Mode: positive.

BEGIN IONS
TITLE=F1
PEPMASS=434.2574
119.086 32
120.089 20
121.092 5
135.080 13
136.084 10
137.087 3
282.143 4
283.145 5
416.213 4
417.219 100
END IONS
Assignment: Unknown. RT 34 s.

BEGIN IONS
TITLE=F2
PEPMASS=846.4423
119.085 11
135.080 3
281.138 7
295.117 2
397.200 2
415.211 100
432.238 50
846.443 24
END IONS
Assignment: No confident match or formula. RT 38 s.

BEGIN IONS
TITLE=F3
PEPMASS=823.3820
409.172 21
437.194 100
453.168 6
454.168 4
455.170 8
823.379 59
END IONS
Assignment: Not annotated. RT 47 s.

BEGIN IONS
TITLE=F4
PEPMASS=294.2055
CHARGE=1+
57.072 4
137.059 3
161.096 42 C11H13O+
165.054 15 C9H9O3+
175.111 8 C12H15O+
179.106 10 C11H15O2+
203.106 29
221.117 100 C13H17O3+ (C4H11N lost)
277.180 24 C17H25O3+ (NH3 lost)
294.206 51 C17H28NO3+ precursor
END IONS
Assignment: Ion formula C17H28NO3+; adduct and structure open. Likely class: Benzene and substituted derivatives. Estimated probability 1.00. RT 56 s.

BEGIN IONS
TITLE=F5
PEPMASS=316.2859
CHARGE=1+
83.086 3
123.117 3
161.135 3
235.245 3
245.223 6
253.255 5
263.238 12 C18H31O+ (2 H2O + NH3 lost)
281.246 100 C18H33O2+ (H2O + NH3 lost)
299.257 39 C18H35O3+ (NH3 lost)
316.283 12 C18H38NO3+ precursor
END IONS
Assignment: C18H38NO3+; most likely C18H34O3 as [M+NH4]+. No structure assigned. Likely class: Fatty Acyls. Estimated probability 0.98. RT 61 s.
Possible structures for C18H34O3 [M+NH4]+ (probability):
  10-Oxooctadecanoic acid, CCCCCCCCC(=O)CCCCCCCCC(=O)O, p=0.19
  FA 18:1+1O, CCCCCCCCC1OC1CCCCCCCC(=O)O, p=0.13
  9-Oxooctadecanoic acid, CCCCCCCCCC(=O)CCCCCCCC(=O)O, p=0.10
  8-oxo-octadecanoic acid, CCCCCCCCCCC(=O)CCCCCCC(=O)O, p=0.03
  12-Oxooctadecanoic acid, CCCCCCC(=O)CCCCCCCCCCC(=O)O, p=0.03
  something else, p=0.52

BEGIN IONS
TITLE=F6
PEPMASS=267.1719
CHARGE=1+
80.974 7 H2O3P+
98.984 100 H4O4P+
155.046 24 C4H12O4P+
164.953 2
211.107 23
249.212 3
267.172 49 C12H28O4P+ precursor
END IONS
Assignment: Best structure, with high confidence: Tributyl phosphate, CCCCOP(=O)(OCCCC)OCCCC (C12H27O4P, [M+H]+). Estimated probability 0.92. RT 69 s.
Possible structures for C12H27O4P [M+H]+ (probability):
  Tributyl phosphate, CCCCOP(=O)(OCCCC)OCCCC, p=0.92
  something else, p=0.08

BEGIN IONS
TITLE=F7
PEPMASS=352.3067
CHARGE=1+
71.085 1
74.097 5
85.100 2
89.060 10
133.086 10
151.103 1
177.114 4
195.122 38 C8H19O5+
335.278 100 C18H39O5+ (NH3 lost)
352.306 37 C18H42NO5+ precursor
END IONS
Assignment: C18H42NO5+; most likely C18H38O5 as [M+NH4]+. No structure assigned. Estimated probability 0.92. RT 69 s.
Possible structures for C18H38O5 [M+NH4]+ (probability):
  2-[2-[2-(2-decoxyethoxy)ethoxy]ethoxy]ethanol, CCCCCCCCCCOCCOCCOCCOCCO, p=0.49
  2-[2-[2-[2-(8-methylnonoxy)ethoxy]ethoxy]ethoxy]ethanol, CC(C)CCCCCCCOCCOCCOCCOCCO, p=0.04
  something else, p=0.47

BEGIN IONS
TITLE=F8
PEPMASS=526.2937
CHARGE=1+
133.101 2
147.116 2
227.205 4
327.200 3
365.143 3
385.274 100 C25H37O3+
508.262 2
508.282 5 C27H43NO6P+ (H2O lost)
509.395 3
526.293 96 C27H45NO7P+ precursor
END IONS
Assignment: Lipid: LPE 22:6 (C27H44NO7P, [M+H]+). RT 78 s.

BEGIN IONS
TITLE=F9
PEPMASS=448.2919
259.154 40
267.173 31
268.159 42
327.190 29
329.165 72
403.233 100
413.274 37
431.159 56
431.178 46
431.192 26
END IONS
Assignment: Not annotated. RT 88 s.

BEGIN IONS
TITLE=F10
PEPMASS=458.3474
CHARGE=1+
89.059 4
121.064 7 C8H9O+
133.085 6
165.089 6
209.115 3
247.204 5 C17H27O+
291.233 6
315.179 40 C16H27O6+
441.320 76 C25H45O6+ (NH3 lost)
458.346 100 C25H48NO6+ precursor
END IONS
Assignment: C25H48NO6+; most likely C25H44O6 as [M+NH4]+. No structure assigned. Estimated probability 0.99. RT 91 s.
Possible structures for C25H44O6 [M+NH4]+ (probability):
  CCCCCCC(C)(C)c1ccc(OCCOCCOCCOCCOCCO)cc1, p=0.50
  CCCCCCCCCc1ccc(OCCOCCOCCOCCOCCO)cc1, p=0.06
  CCC(C)CCC(CC)c1ccc(OCCOCCOCCOCCOCCO)cc1, p=0.04
  CCCCCC(C)(CC)c1ccc(OCCOCCOCCOCCOCCO)cc1, p=0.04
  something else, p=0.36

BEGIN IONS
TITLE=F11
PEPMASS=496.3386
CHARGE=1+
86.097 1
104.107 6 C5H14NO+
124.999 1 C2H6O4P+
184.073 31 C5H15NO4P+
258.110 1
313.273 2 C19H37O3+
419.255 1
478.330 13 C24H49NO6P+ (H2O lost)
494.757 1
496.340 100 C24H51NO7P+ precursor
END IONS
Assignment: Lipid: LPC 16:0 (C24H50NO7P, [M+H]+). RT 93 s.

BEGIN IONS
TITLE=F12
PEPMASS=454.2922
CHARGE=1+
216.063 1
239.234 1
282.278 3 C18H36NO+
313.273 59 C19H37O3+
393.244 4
413.263 4 C19H42O7P+ (C2H3N lost)
419.316 1
436.280 19 C21H43NO6P+ (H2O lost)
437.357 3
454.289 100 C21H45NO7P+ precursor
END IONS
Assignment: Fragments are those of a lysophosphatidylethanolamine. Mass fits LPE 16:0, C21H44NO7P, as [M+H]+. RT 98 s.

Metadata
Sample: run type: pooled QC; method: positive mode QTOF lipidomics
Project: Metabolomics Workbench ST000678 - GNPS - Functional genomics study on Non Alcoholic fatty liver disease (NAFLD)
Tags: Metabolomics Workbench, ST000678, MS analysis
